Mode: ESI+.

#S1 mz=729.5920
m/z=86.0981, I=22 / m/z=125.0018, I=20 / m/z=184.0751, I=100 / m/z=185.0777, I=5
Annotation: Level 3: SM 36:2;O2 | C41H81N2O6P | [M+H]+. RT = 5.1 min

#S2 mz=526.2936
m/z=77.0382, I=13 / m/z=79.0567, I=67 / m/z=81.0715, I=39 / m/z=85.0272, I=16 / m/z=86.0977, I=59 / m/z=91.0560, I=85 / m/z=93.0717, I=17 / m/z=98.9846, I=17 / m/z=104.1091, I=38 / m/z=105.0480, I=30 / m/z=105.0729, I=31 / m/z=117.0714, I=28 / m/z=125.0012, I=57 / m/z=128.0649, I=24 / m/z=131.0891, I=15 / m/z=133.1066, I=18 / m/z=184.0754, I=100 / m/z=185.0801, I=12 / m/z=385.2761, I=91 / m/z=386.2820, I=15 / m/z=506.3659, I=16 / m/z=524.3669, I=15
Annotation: Composition C27H45NO7P+; not identified further. Likely class: Glycerophospholipids. (p = 0.99). RT = 4.2 min

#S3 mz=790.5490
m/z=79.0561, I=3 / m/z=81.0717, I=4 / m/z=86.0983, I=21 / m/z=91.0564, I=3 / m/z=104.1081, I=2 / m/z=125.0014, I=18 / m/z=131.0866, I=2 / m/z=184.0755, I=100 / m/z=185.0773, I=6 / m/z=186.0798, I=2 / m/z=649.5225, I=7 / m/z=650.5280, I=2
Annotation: Unknown. RT = 5.5 min

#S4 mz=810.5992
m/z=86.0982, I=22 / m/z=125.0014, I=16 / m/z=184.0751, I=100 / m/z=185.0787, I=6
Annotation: [M+H]+ of PC 38:4, C46H84NO8P (rule-based lipid annotation). Only the total of carbons and double bonds is known. RT = 4.8 min

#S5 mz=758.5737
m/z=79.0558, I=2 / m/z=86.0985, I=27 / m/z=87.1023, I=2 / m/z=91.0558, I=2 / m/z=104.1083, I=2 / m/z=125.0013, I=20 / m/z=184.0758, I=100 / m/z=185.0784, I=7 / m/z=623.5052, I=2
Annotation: Lipid: PC 34:2 (C42H80NO8P, [M+H]+). RT = 5.4 min

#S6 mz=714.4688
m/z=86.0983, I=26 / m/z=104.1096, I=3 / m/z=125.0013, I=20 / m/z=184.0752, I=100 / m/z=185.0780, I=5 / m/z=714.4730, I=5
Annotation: Composition C38H69NO9P+; not identified further. Likely class: Glycerophospholipids. (p = 0.90). RT = 3.9 min

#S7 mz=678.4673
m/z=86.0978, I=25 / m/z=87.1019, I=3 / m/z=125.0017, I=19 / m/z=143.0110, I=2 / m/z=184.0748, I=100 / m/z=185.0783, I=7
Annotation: Composition C35H69NO9P+; not identified further. (p = 0.98). RT = 3.9 min

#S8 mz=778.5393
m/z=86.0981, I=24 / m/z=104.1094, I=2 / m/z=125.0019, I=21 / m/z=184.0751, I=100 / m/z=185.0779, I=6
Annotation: PC 36:6, C44H76NO8P, [M+H]+; phosphatidylcholine by its class-specific fragments. RT = 5.0 min

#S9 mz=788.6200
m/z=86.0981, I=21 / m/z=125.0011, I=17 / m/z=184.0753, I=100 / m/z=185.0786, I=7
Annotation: Fragments are those of a phosphatidylcholine. Mass fits PC 36:1, C44H86NO8P, as [M+H]+. RT = 4.0 min

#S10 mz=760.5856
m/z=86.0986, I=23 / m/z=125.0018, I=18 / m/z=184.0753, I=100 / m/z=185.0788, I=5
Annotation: Level 3: PC 34:1 | C42H82NO8P | [M+H]+. RT = 4.3 min

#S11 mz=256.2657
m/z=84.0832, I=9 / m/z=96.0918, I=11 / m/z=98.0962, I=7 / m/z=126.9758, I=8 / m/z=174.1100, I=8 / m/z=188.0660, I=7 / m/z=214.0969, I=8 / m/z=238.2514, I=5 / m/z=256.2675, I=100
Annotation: Unassigned. RT = 4.7 min

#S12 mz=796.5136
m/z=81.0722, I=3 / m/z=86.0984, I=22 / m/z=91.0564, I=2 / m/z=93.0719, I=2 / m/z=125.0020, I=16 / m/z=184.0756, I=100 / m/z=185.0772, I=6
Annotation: No annotation. RT = 4.1 min

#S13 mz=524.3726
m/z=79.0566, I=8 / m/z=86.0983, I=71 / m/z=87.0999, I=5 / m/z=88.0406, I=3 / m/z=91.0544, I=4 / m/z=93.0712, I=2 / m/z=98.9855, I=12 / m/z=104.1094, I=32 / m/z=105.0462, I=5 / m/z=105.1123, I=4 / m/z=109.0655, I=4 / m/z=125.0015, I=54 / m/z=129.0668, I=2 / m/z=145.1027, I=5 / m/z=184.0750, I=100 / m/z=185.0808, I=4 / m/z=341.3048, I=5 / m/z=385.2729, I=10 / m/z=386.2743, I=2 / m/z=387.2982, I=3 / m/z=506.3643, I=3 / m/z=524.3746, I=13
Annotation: Peaks explained: 385.2729 C18H42O6P+, 341.3048 C21H41O3+, 98.9855 H4O4P+. Composition C26H55NO7P+; not identified further. Likely class: Glycerophospholipids. (p = 1.00). RT = 3.7 min

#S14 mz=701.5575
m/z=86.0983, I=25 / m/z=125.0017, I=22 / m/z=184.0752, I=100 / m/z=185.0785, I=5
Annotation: Fragments are those of a sphingomyelin. Mass fits SM 34:2;O2, C39H77N2O6P, as [M+H]+. RT = 4.6 min

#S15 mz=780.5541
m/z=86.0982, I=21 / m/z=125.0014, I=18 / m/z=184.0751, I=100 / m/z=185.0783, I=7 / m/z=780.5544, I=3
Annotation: Fragments are those of a phosphatidylcholine. Mass fits PC 36:5, C44H78NO8P, as [M+H]+. RT = 5.2 min

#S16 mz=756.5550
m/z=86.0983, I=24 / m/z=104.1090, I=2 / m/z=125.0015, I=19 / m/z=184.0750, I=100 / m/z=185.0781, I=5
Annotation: [M+H]+ of PC 34:3, C42H78NO8P (rule-based lipid annotation). RT = 5.2 min

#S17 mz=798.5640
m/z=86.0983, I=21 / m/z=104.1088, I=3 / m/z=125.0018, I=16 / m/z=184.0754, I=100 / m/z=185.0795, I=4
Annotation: [M+H]+ of PC 36:4;O, C44H80NO9P. (p = 0.96). RT = 5.0 min

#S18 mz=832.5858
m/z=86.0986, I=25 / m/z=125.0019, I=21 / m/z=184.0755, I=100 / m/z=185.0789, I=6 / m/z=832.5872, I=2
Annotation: Level 3: PC 40:7 | C48H82NO8P | [M+H]+. Sum composition; the individual chains are not resolved. RT = 5.4 min

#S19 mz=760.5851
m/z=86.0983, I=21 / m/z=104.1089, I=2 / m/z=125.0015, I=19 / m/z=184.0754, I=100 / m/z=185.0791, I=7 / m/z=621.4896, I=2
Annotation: PC 34:1, C42H82NO8P, [M+H]+; phosphatidylcholine by its class-specific fragments. RT = 5.2 min

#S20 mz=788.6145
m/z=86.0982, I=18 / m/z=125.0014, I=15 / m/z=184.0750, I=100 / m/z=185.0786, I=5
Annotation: phosphatidylcholine; PC 36:1; C44H86NO8P; [M+H]+. RT = 4.6 min

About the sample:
Species: Mus musculus
Mass spectrometer: maXis
Health: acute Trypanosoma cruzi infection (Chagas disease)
Material: heart tissue
Project: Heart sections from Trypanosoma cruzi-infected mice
Keywords: Trypanosoma cruzi, Chagas disease, heart sections, cell culture, parasite, acute
